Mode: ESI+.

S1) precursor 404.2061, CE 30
69.0342:140[C4H5O+] 84.0813:48 105.0701:999[C8H9+] 106.0735:77 119.0492:103[C8H7O+] 121.0649:521[C8H9O+] 122.0681:49 129.0546:115[C6H9O3+] 129.1022:84 147.0650:88[C6H11O4+]
Best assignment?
C22H30NO6+; most likely C22H26O6 as [M+NH4]+. No structure assigned. Estimated probability 0.96. Observed at 155 s.
Chance of each structure for C22H26O6 [M+NH4]+: Cc1ccc(C2OC3COC(c4ccc(C)cc4)OC3C(C(O)CO)O2)cc1 0.47; Cc1ccc(C2OCC(C(O)C(O)C3COC(c4ccc(C)cc4)O3)O2)cc1 0.09; Cc1ccccc1C1OC2COC(c3ccccc3C)OC2C(C(O)CO)O1 0.04; Cc1ccc(C2OCC(C3OC(c4ccc(C)cc4)OC3C(O)CO)O2)cc1 0.03; none of these 0.37

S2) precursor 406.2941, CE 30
86.0969:130 105.0701:377[C8H9+] 121.0649:216[C8H9O+] 147.1167:178[C11H15+] 325.2520:999[C23H33O+] 326.2555:268 335.2368:143[C24H31O+] 353.2469:410[C24H33O2+] 371.2573:979[C24H35O3+] 372.2602:274
Annotation?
C24H40NO4+; most likely C24H36O4 as [M+NH4]+. No structure assigned. Likely class: Steroids and steroid derivatives. Estimated probability 0.96. Observed at 181 s.
Chance of each structure for C24H36O4 [M+NH4]+: 3,12-Diketocholanic acid, CC(CCC(=O)O)C1CCC2C3CCC4CC(=O)CCC4(C)C3CC(=O)C12C 0.24; 3,7-Diketocholanic acid, CC(CCC(=O)O)C1CCC2C3C(=O)CC4CC(=O)CCC4(C)C3CCC12C 0.04; none of these 0.72

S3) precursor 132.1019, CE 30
72.0815:408[C4H10N+] 84.0449:84[C4H6NO+] 86.0969:999[C5H12N+] 87.1002:60 88.0761:73[C4H10NO+] 104.0531:67 114.0915:55[C6H12NO+] 116.0982:49 130.0650:93 132.1017:64[C6H14NO2+ (precursor)]
Identity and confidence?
The ion is C6H14NO2+. Likely class: Carboxylic acids and derivatives. Estimated probability 1.00. Observed at 164 s.

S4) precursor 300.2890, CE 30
57.0710:307 70.0662:527[C4H8N+] 130.0651:487 154.0861:389 212.0948:600 238.1182:433 269.0373:332 270.2785:553[C17H36NO+] 282.2786:999[C18H36NO+] 300.2890:886[C18H38NO2+ (precursor)]
Best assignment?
The ion is C18H38NO2+. Estimated probability 0.98. Observed at 155 s.

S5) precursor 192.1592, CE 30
59.0500:24[C3H7O+] 98.0968:79[C6H12N+] 114.0915:11[C6H12NO+] 116.1071:49[C6H14NO+] 146.0267:11 156.1382:124[C9H18NO+] 174.1246:11 174.1487:563[C9H20NO2+] 175.1520:61 192.1592:999[C9H22NO3+ (precursor)]
Which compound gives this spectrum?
Level 2: Triisopropanolamine | C9H21NO3 | [M+H]+ | CC(O)CN(CC(C)O)CC(C)O. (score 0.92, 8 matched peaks). Observed at 175 s.

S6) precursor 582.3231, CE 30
70.0658:65[C4H8N+] 84.0813:82[C5H10N+] 129.1022:999[C6H13N2O+] 130.1055:64 215.1388:248[C10H19N2O3+] 240.1337:87[C11H18N3O3+] 299.2575:46 343.2334:34 351.1657:30 582.3236:46[C26H44N7O8+ (precursor)]
What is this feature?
C26H44N7O8+; most likely C26H43N7O8 as [M+H]+. No structure assigned. Estimated probability 0.91. Observed at 159 s.
Chance of each structure for C26H43N7O8 [M+H]+: CC(C)C(NC(=O)C1CCCN1C(=O)C(CCCCN)NC(=O)C(CCC(N)=O)NC(=O)C1CCC(=O)N1)C(=O)O (in silico) 0.21; none of these 0.79

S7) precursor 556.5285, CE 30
60.0452:554[C2H6NO+] 81.0705:217[C6H9+] 95.0859:283[C7H11+] 254.2473:218[C16H32NO+] 266.2837:528[C18H36N+] 270.2786:264[C17H36NO+] 284.2943:885[C18H38NO+] 520.5079:512[C34H66NO2+] 538.5184:999[C34H68NO3+] 539.5217:417
What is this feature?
C34H70NO4+; most likely C34H69NO4 as [M+H]+. No structure assigned. Estimated probability 0.97. Observed at 159 s.

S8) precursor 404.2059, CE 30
69.0342:138[C4H5O+] 72.0814:57 84.0814:44 105.0702:999[C8H9+] 106.0735:92 111.0443:68[C6H7O2+] 119.0492:111[C8H7O+] 121.0649:541[C8H9O+] 129.0546:120[C6H9O3+] 147.0651:78[C6H11O4+]
Annotation?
C22H30NO6+; most likely C22H26O6 as [M+NH4]+. No structure assigned. Estimated probability 0.96. Observed at 167 s.
Chance of each structure for C22H26O6 [M+NH4]+: Cc1ccc(C2OC3COC(c4ccc(C)cc4)OC3C(C(O)CO)O2)cc1 0.47; Cc1ccc(C2OCC(C(O)C(O)C3COC(c4ccc(C)cc4)O3)O2)cc1 0.09; Cc1ccccc1C1OC2COC(c3ccccc3C)OC2C(C(O)CO)O1 0.04; Cc1ccc(C2OCC(C3OC(c4ccc(C)cc4)OC3C(O)CO)O2)cc1 0.03; none of these 0.37

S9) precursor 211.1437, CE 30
70.0658:218[C4H8N+] 86.0969:178[C5H12N+] 98.0604:37[C5H8NO+] 114.0914:27[C6H12NO+] 141.1021:101[C7H13N2O+] 153.0657:33[C7H9N2O2+] 169.0969:37[C8H13N2O2+] 183.1490:110[C10H19N2O+] 195.0762:167 211.1438:999[C11H19N2O2+ (precursor)]
Annotation?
C11H19N2O2+; most likely C11H18N2O2 as [M+H]+. No structure assigned. Likely class: Carboxylic acids and derivatives. Estimated probability 0.99. Observed at 171 s.

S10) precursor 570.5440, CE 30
60.0452:494[C2H6NO+] 81.0705:234[C6H9+] 95.0859:290[C7H11+] 266.2838:633[C18H36N+] 268.2630:234[C17H34NO+] 284.2943:985[C18H38NO+] 534.5237:481[C35H68NO2+] 535.5268:228 552.5341:999[C35H70NO3+] 553.5372:468
Annotation?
C35H72NO4+; most likely C35H71NO4 as [M+H]+. No structure assigned. Likely class: Sphingolipids. Estimated probability 0.99. Observed at 148 s.

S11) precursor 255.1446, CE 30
70.0658:98[C4H8N+] 110.0715:15 118.0322:15 167.1178:35 195.1126:410[C10H15N2O2+] 196.1162:53 210.1232:18 238.1182:999[C11H16N3O3+] 239.1219:132 253.1551:15
What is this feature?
C11H19N4O3+; most likely C11H18N4O3 as [M+H]+. No structure assigned. Estimated probability 0.79. Observed at 157 s.
Chance of each structure for C11H18N4O3 [M+H]+: NC(=O)NCCCC1NC(=O)C2CCCN2C1=O (in silico) 0.20; none of these 0.80

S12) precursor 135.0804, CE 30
73.0655:294 74.0607:606 88.0220:557 91.0547:947[C7H7+] 95.0495:540[C6H7O+] 107.0494:999[C7H7O+] 107.0858:151[C8H11+] 119.0492:259[C8H7O+] 119.0856:212 135.0803:947[C9H11O+ (precursor)]
Identity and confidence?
The ion is C9H11O+. Estimated probability 0.99. Observed at 154 s.

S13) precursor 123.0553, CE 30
76.0948:16 80.0500:26[C5H6N+] 81.0453:430[C4H5N2+] 82.0530:18 95.0607:213[C5H7N2+] 96.0447:10 96.0641:10 105.0371:12 121.0841:25 123.0553:999[C6H7N2O+ (precursor)]
Which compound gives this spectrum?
The ion is C6H7N2O+. Estimated probability 1.00. Observed at 172 s.

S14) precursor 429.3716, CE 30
57.0707:56[C4H9+] 71.0862:56[C5H11+] 95.0859:44[C7H11+] 149.0959:49[C10H13O+] 163.1115:45[C11H15O+] 164.0830:202[C10H12O2+•] 165.0908:999[C10H13O2+] 166.0940:78 205.1220:135[C13H17O2+] 429.3717:168[C29H49O2+ (precursor)]
What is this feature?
The ion is C29H49O2+. Likely class: Prenol lipids. Estimated probability 0.98. Observed at 170 s.
Chance of each structure for C29H48O2 [M+H]+: Cc1c(C)c2c(c(C)c1O)CCC(C)(C=CCC(C)CCCC(C)CCCC(C)C)O2 0.26; none of these 0.74

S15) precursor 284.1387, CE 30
70.0658:34 110.0715:57 130.0650:999[C9H8N+ indolylmethyl (quinolinium)] 131.0684:87 132.0806:60[C9H10N+ from *Cc1c[nH]c2ccccc12] 153.0657:29[C7H9N2O2+ from *C1NC(=O)C2CCCN2C1=O] 170.0598:102[C11H8NO+] 257.1389:25 267.1120:27 284.1387:89[C16H18N3O2+ (precursor)]
Which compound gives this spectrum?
Level 2: cyclo(L-Trp-L-Pro) | C16H17N3O2 | [M+H]+ | O=C1NC(Cc2c[nH]c3ccccc23)C(=O)N2CCCC12. Belongs to Organic acids and derivatives / Carboxylic acids and derivatives. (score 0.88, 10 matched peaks). Observed at 159 s.

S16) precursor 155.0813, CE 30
58.0660:767[C3H8N+] 70.0658:102[C4H8N+] 83.0497:60[C5H7O+] 85.0765:51[C4H9N2+] 127.0864:90[C6H11N2O+] 127.1229:90 136.0755:41 137.0708:32[C7H9N2O+] 153.1021:44 155.0813:999[C7H11N2O2+ (precursor)]
Identity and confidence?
The ion is C7H11N2O2+. Estimated probability 1.00. Observed at 165 s.

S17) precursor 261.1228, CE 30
70.0658:999[C4H8N+ pyrrolinium (proline/pyrrolidine immonium)] 71.0692:42 98.0604:80[C5H8NO+] 107.0494:209[C7H7O+ hydroxybenzyl] 136.0756:820[C8H10NO+ tyrosine immonium] 137.0789:78 147.0439:70[C9H7O2+] 155.0813:209[C7H11N2O2+ from *C1N=C(O)C2CCCN2C1=O] 233.1281:126[C13H17N2O2+] 261.1229:846[C14H17N2O3+ (precursor)]
Best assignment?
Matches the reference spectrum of cyclo(tyrosyl-prolyl). Formula C14H16N2O3, ion [M+H]+, structure O=C1C(Cc2ccc(O)cc2)N=C(O)C2CCCN12. Belongs to Organic acids and derivatives > Carboxylic acids and derivatives. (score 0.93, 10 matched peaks). Observed at 165 s.

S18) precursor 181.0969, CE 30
70.0659:20[C4H8N+] 120.0808:10[C8H10N+] 121.0649:39[C8H9O+] 125.0710:47[C6H9N2O+] 136.0756:12[C8H10NO+] 138.0912:12[C8H12NO+] 153.1020:41[C8H13N2O+] 155.0814:13[C7H11N2O2+] 179.1177:11 181.0969:999[C9H13N2O2+ (precursor)]
Identity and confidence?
The ion is C9H13N2O2+. May be an in-source fragment. Estimated probability 0.99. Observed at 164 s.

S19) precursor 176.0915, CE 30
84.0449:171[C4H6NO+] 86.0970:110[C5H12N+] 112.0759:738[C6H10NO+] 116.0982:122 130.0321:265 130.0862:999[C6H12NO2+] 149.0232:732 158.0811:406[C7H12NO3+] 174.1487:247 176.0916:917[C7H14NO4+ (precursor)]
What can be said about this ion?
C7H14NO4+; most likely C7H13NO4 as [M+H]+. No structure assigned. Likely class: Carboxylic acids and derivatives. Estimated probability 0.97. Observed at 161 s.

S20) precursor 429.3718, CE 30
57.0707:65[C4H9+] 71.0862:52[C5H11+] 129.1022:49 149.0959:45[C10H13O+] 163.1115:54[C11H15O+] 164.0830:190[C10H12O2+•] 165.0908:999[C10H13O2+] 166.0939:78 205.1220:131[C13H17O2+] 429.3716:146[C29H49O2+ (precursor)]
Identity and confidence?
The ion is C29H49O2+. Likely class: Prenol lipids. Estimated probability 0.98. Observed at 155 s.
Chance of each structure for C29H48O2 [M+H]+: Cc1c(C)c2c(c(C)c1O)CCC(C)(C=CCC(C)CCCC(C)CCCC(C)C)O2 0.26; none of these 0.74

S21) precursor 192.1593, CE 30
59.0500:25[C3H7O+] 72.0815:13 98.0968:82[C6H12N+] 116.1071:51[C6H14NO+] 156.1382:125[C9H18NO+] 157.1413:14 174.1244:26 174.1487:572[C9H20NO2+] 175.1520:56 192.1592:999[C9H22NO3+ (precursor)]
Identity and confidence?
Triisopropanolamine, C9H21NO3, [M+H]+, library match (level 2). SMILES C(C)(O)CN(CC(C)O)CC(C)O. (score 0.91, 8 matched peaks). Observed at 163 s.

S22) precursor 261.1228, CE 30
70.0659:932[C4H8N+ pyrrolinium (proline/pyrrolidine immonium)] 98.0604:65[C5H8NO+] 107.0494:195[C7H7O+ hydroxybenzyl] 136.0756:861[C8H10NO+ tyrosine immonium] 137.0789:73 147.0439:67[C9H7O2+] 155.0814:200[C7H11N2O2+ from *C1N=C(O)C2CCCN2C1=O] 215.1177:124 233.1282:120[C13H17N2O2+] 261.1230:999[C14H17N2O3+ (precursor)]
What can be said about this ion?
[M+H]+ of cyclo(tyrosyl-prolyl) (C14H16N2O3); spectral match. O=C1C(Cc2ccc(O)cc2)N=C(O)C2CCCN12. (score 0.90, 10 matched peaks). Observed at 176 s.

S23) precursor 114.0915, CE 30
55.0187:38[C3H3O+] 68.0502:23[C4H6N+] 69.0706:37[C5H9+] 70.0658:96[C4H8N+] 72.0815:68[C4H10N+] 79.0548:37[C6H7+] 87.0445:31 96.0811:70[C6H10N+] 97.0651:33[C6H9O+] 114.0915:999[C6H12NO+ (precursor)]
Identity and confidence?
The ion is C6H12NO+. Estimated probability 1.00. Observed at 170 s.

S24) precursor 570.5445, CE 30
60.0452:503[C2H6NO+] 81.0704:239[C6H9+] 83.0860:211[C6H11+] 95.0859:284[C7H11+] 266.2836:603[C18H36N+] 268.2628:220[C17H34NO+] 284.2942:976[C18H38NO+] 534.5236:446[C35H68NO2+] 552.5339:999[C35H70NO3+] 553.5371:445
Which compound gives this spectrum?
C35H72NO4+; most likely C35H71NO4 as [M+H]+. No structure assigned. Likely class: Sphingolipids. Estimated probability 0.99. Observed at 160 s.

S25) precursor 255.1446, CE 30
70.0658:138[C4H8N+] 84.0813:79[C5H10N+] 118.0322:45 144.1017:128[C7H14NO2+] 195.1126:601[C10H15N2O2+] 196.1162:69 210.1230:36 238.1182:999[C11H16N3O3+] 239.1218:134 253.1551:53
What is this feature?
C11H19N4O3+; most likely C11H18N4O3 as [M+H]+. No structure assigned. Estimated probability 0.75. Observed at 170 s.
Chance of each structure for C11H18N4O3 [M+H]+: NC(=O)NCCCC1NC(=O)C2CCCN2C1=O (in silico) 0.22; none of these 0.78

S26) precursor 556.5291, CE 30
60.0453:591[C2H6NO+] 81.0705:242[C6H9+] 95.0860:301[C7H11+] 254.2475:237[C16H32NO+] 266.2839:596[C18H36N+] 270.2791:243[C17H36NO+] 284.2944:922[C18H38NO+] 520.5084:512[C34H66NO2+] 538.5187:999[C34H68NO3+] 539.5220:430
Which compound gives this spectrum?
C34H70NO4+; most likely C34H69NO4 as [M+H]+. No structure assigned. Estimated probability 0.96. Observed at 147 s.

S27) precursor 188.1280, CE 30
58.0660:999[C3H8N+] 70.0658:706[C4H8N+] 72.0815:430[C4H10N+] 123.0792:478 130.0863:632[C6H12NO2+] 139.0865:321 142.1226:419[C8H16NO+] 170.0633:567 186.0952:429 188.1276:326[C9H18NO3+ (precursor)]
Which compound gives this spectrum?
C9H18NO3+; most likely C9H17NO3 as [M+H]+. No structure assigned. Estimated probability 0.87. Observed at 180 s.

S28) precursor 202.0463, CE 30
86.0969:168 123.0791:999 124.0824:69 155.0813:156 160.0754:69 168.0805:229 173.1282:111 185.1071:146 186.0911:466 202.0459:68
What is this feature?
No annotation. Observed at 170 s.

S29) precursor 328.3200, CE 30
60.0452:131[C2H6NO+] 70.0658:138[C4H8N+] 74.0971:119[C4H12N+] 116.0708:395[C5H10NO2+] 130.0651:158 280.2994:187[C19H38N+] 284.1390:96 292.2993:149[C20H38N+] 310.3098:999[C20H40NO+] 311.3128:208
What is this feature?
Best ion formula, uncertain: C20H42NO2+. Estimated probability 0.84. Observed at 174 s.

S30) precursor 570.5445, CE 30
60.0452:619[C2H6NO+] 81.0704:300[C6H9+] 83.0861:224[C6H11+] 95.0859:307[C7H11+] 266.2838:551[C18H36N+] 268.2628:242[C17H34NO+] 284.2943:968[C18H38NO+] 534.5238:438[C35H68NO2+] 552.5341:999[C35H70NO3+] 553.5373:474
Best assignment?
C35H72NO4+; most likely C35H71NO4 as [M+H]+. No structure assigned. Likely class: Sphingolipids. Estimated probability 0.99. Observed at 174 s.

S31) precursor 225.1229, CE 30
70.0658:349[C4H8N+] 84.0449:284[C4H6NO+] 84.0813:158[C5H10N+] 86.0969:698[C5H12N+] 125.0153:140 181.0968:356[C9H13N2O2+] 197.1282:269[C10H17N2O2+] 207.0568:239 209.0917:999[C10H13N2O3+] 225.1226:226[C11H17N2O3+ (precursor)]
Which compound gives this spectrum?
C11H17N2O3+; most likely C11H16N2O3 as [M+H]+. No structure assigned. Estimated probability 0.80. Observed at 158 s.

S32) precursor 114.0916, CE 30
68.0502:38[C4H6N+] 69.0706:41[C5H9+] 70.0659:184[C4H8N+] 72.0815:122[C4H10N+] 79.0548:40[C6H7+] 86.0606:35[C4H8NO+] 87.0446:33 96.0812:102[C6H10N+] 97.0652:35[C6H9O+] 114.0916:999[C6H12NO+ (precursor)]
What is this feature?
The ion is C6H12NO+. Estimated probability 1.00. Observed at 181 s.

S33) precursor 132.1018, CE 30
72.0815:668[C4H10N+] 84.0449:105[C4H6NO+] 86.0606:64[C4H8NO+] 86.0969:999[C5H12N+] 87.1003:70 88.0220:75 90.0554:88[C3H8NO2+] 114.0915:63[C6H12NO+] 115.0391:64 130.0650:73
What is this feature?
C6H14NO2+; most likely C6H13NO2 as [M+H]+. No structure assigned. Likely class: Carboxylic acids and derivatives. Estimated probability 0.95. Observed at 153 s.
Chance of each structure for C6H13NO2 [M+H]+: Leucine, CC(C)CC(N)C(=O)O 0.28; Isoleucine, CCC(C)C(N)C(=O)O 0.10; none of these 0.62

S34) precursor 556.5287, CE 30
60.0452:583[C2H6NO+] 81.0704:249[C6H9+] 95.0859:332[C7H11+] 109.1014:244[C8H13+] 266.2838:569[C18H36N+] 284.2944:901[C18H38NO+] 299.2576:274[C18H35O3+] 520.5082:521[C34H66NO2+] 538.5186:999[C34H68NO3+] 539.5219:419
Which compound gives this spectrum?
C34H70NO4+; most likely C34H69NO4 as [M+H]+. No structure assigned. Likely class: Sphingolipids. Estimated probability 0.97. Observed at 173 s.

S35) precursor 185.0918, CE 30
60.0452:117[C2H6NO+] 70.0658:579[C4H8N+] 84.0813:123[C5H10N+] 86.0969:115[C5H12N+] 139.0864:204[C7H11N2O+] 140.1068:89 157.0970:269[C7H13N2O2+] 167.0813:133[C8H11N2O2+] 183.1125:89 185.0918:999[C8H13N2O3+ (precursor)]
Which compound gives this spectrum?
C8H13N2O3+; most likely C8H12N2O3 as [M+H]+. No structure assigned. Estimated probability 0.78. Observed at 152 s.

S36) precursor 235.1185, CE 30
70.0658:57[C4H8N+ pyrrolinium (proline/pyrrolidine immonium)] 110.0715:108[C5H8N3+ histidine immonium] 123.0791:47 138.0661:16[C6H8N3O+] 144.9930:12 162.1024:34[C9H12N3+] 166.0610:52[C7H8N3O2+] 207.1238:52[C10H15N4O+] 217.1080:17[C11H13N4O+] 235.1185:999[C11H15N4O2+ (precursor)]
Best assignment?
[M+H]+ of Cyclo(his-pro) (C11H14N4O2); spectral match. O=C1NC(Cc2cnc[nH]2)C(=O)N2CCCC12. Belongs to Organic acids and derivatives > Carboxylic acids and derivatives. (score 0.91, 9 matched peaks). Observed at 168 s.

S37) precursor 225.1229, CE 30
70.0658:196[C4H8N+] 84.0449:381[C4H6NO+] 86.0969:999[C5H12N+] 125.0152:122 179.0619:115 181.0968:229[C9H13N2O2+] 197.1282:351[C10H17N2O2+] 207.0568:247 209.0917:655[C10H13N2O3+] 225.1227:160[C11H17N2O3+ (precursor)]
Annotation?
C11H17N2O3+; most likely C11H16N2O3 as [M+H]+. No structure assigned. Estimated probability 0.81. Observed at 170 s.

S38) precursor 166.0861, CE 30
81.0452:21 103.0545:13[C8H7+] 107.0494:15[C7H7O+] 120.0809:999[C8H10N+] 121.0842:100 122.0713:55 131.0491:38[C9H7O+] 139.0977:133 149.0597:19[C9H9O2+] 166.0861:84[C9H12NO2+ (precursor)]
Best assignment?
[M+H]+, C9H11NO2, NC(Cc1ccccc1)C(=O)O, Phenylalanine [level 2]. Compound class: Carboxylic acids and derivatives. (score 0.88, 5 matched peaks). Observed at 179 s.

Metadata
Organism or sample type: Mus musculus gut microbiota
Mass spectrometer: Thermo Q Exactive Orbitrap
Run details: dose: 4 g/L; time: 24 h; treatment: 13C-cellulose; material: culture medium of fecal microbiota; method: HILIC positive mode; chromatography: HILIC; SeQuant ZIC-HILIC (150 x 2.1mm, 5um)
Study: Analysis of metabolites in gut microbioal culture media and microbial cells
